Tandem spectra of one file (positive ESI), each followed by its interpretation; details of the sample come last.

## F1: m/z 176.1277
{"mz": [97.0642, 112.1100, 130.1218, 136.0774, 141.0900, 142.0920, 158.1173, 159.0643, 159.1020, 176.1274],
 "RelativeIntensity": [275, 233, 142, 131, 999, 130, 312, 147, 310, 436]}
Peaks explained: 158.1173 C8H16NO2+, 141.0900 C8H13O2+, 130.1218 C7H16NO+, 97.0642 C6H9O+. Composition C8H18NO3+; not identified further. Estimated probability 0.97. RT = 57 s

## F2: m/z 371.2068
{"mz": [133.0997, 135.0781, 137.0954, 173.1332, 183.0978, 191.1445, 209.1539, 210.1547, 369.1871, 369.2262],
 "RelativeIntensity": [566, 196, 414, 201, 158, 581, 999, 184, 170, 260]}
Composition C19H31O7+; not identified further. Estimated probability 0.97. RT = 187 s

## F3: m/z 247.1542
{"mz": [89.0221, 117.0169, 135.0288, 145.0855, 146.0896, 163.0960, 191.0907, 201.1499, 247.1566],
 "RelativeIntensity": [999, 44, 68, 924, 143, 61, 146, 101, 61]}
Likely formula C12H22O5 ([M+H]+, ion C12H23O5+). Estimated probability 0.99. RT = 289 s.
Possible structures for C12H22O5 [M+H]+ (probability): dibutyl (s)-malate, CCCCOC(=O)CC(O)C(=O)OCCCC: 0.19 | butyl 2-(2-butoxy-2-oxoethoxy)acetate, CCCCOC(=O)COCC(=O)OCCCC: 0.06 | not listed: 0.75

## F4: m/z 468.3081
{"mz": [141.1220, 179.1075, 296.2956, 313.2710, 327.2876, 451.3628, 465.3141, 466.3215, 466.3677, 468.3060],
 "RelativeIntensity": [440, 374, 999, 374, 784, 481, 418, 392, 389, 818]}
Main product ions: 327.2876 C20H39O3+, 313.2710 C19H37O3+. Lipid: LPE 17:0 (C22H46NO7P, [M+H]+). The spectrum gives chain length, not branching or attachment site. RT = 376 s

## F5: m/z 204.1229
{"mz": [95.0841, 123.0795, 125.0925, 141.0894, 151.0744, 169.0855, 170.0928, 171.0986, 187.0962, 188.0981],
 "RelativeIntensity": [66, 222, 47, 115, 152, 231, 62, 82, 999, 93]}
Likely formula C9H14O4 ([M+NH4]+, ion C9H18NO4+). Estimated probability 0.94. RT = 137 s

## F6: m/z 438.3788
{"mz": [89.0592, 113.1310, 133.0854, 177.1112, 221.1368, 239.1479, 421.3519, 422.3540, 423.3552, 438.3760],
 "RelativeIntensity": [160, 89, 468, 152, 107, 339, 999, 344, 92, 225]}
Likely formula C23H48O6 ([M+NH4]+, ion C23H52NO6+). Estimated probability 0.93. RT = 397 s.
Possible structures for C23H48O6 [M+NH4]+ (probability): 2-[2-[2-[2-(2-tridecoxyethoxy)ethoxy]ethoxy]ethoxy]ethanol, CCCCCCCCCCCCCOCCOCCOCCOCCOCCO: 0.36 | CCCCCCCCCCC(C)COCCOCCOCCOCCOCCO (in silico): 0.03 | not listed: 0.61

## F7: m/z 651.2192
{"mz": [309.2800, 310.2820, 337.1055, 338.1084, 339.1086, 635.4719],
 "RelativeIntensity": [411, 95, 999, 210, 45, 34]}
Composition C36H36NaO10+; not identified further. Estimated probability 0.98. RT = 467 s

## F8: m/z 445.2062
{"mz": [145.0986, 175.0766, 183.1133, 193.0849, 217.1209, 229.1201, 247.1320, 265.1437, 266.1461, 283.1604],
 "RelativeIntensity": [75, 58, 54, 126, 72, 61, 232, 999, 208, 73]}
Peaks explained: 265.1437 C15H21O4+, 247.1320 C15H19O3+, 193.0849 C11H13O3+. C21H32O10, [M+H]+: CC(C=CC1(O)C2(C)COC1(C)CC(OC1OC(CO)C(O)C(O)C1O)C2)=CC(=O)O or an isomer (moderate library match). RT = 145 s

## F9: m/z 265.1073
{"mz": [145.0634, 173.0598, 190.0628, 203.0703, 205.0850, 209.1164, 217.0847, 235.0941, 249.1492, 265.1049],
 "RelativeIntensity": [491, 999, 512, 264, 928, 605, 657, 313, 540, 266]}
Composition C14H17O5+; not identified further. Estimated probability 1.00. RT = 188 s

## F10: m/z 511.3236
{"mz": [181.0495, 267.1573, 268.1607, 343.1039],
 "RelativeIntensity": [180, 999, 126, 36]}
Assigned ions: 267.1573 C15H23O4+, 181.0495 C9H9O4+. Composition C26H48NaO8+; not identified further. Estimated probability 0.98. RT = 178 s

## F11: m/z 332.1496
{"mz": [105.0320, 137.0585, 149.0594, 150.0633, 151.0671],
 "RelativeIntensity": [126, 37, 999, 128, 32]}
Composition C18H22NO5+; not identified further. Another ion of the same compound would help confirm this. Estimated probability 0.92. RT = 117 s

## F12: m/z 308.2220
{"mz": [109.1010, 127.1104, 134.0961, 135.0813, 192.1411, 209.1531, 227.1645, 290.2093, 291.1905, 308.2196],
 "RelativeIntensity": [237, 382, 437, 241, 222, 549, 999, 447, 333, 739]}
Assigned ions: 227.1645 C13H23O3+, 209.1531 C13H21O2+. Composition C18H30NO3+; not identified further. Estimated probability 0.98. RT = 303 s

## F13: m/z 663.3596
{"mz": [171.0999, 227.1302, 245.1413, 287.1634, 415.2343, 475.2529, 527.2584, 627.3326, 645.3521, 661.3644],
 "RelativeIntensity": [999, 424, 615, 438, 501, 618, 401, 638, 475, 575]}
Formula C31H47FN8O7 ([M+H]+), rings plus double bonds: 12. No structure assigned. RT = 295 s

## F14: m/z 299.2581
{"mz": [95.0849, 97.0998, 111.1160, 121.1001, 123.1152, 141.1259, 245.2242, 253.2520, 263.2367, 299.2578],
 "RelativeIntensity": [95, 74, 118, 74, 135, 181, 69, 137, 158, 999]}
Assigned ions: 263.2367 C18H31O+, 253.2520 C17H33O+, 141.1259 C9H17O+. Composition C18H35O3+; not identified further. Estimated probability 1.00. RT = 405 s

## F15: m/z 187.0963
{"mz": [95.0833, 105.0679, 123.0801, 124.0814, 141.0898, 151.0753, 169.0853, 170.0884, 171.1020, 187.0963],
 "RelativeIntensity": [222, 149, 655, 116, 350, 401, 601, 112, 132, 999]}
Main product ions: 169.0853 C9H13O3+, 151.0753 C9H11O2+, 141.0898 C8H13O2+, 123.0801 C8H11O+. Likely formula C9H14O4 ([M+H]+, ion C9H15O4+). Estimated probability 0.92. RT = 138 s.
Possible structures for C9H14O4 [M+H]+ (probability): 3-(7-oxooxepan-2-yl)propanoic acid, O=C(O)CCC1CCCCC(=O)O1: 0.06 | not listed: 0.94

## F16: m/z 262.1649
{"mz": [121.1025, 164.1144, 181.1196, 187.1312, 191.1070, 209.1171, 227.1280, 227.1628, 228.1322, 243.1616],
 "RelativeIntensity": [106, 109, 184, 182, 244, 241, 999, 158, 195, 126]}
Composition C12H24NO5+; not identified further. Estimated probability 0.99. RT = 203 s

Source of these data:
Source: Homo sapiens
MS platform: maXis
Preparation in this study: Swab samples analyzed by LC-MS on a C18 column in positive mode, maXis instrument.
Run details: material: swab, mouth; method: C18 column, positive mode, maXis
Study: Surferbiome London
Accession: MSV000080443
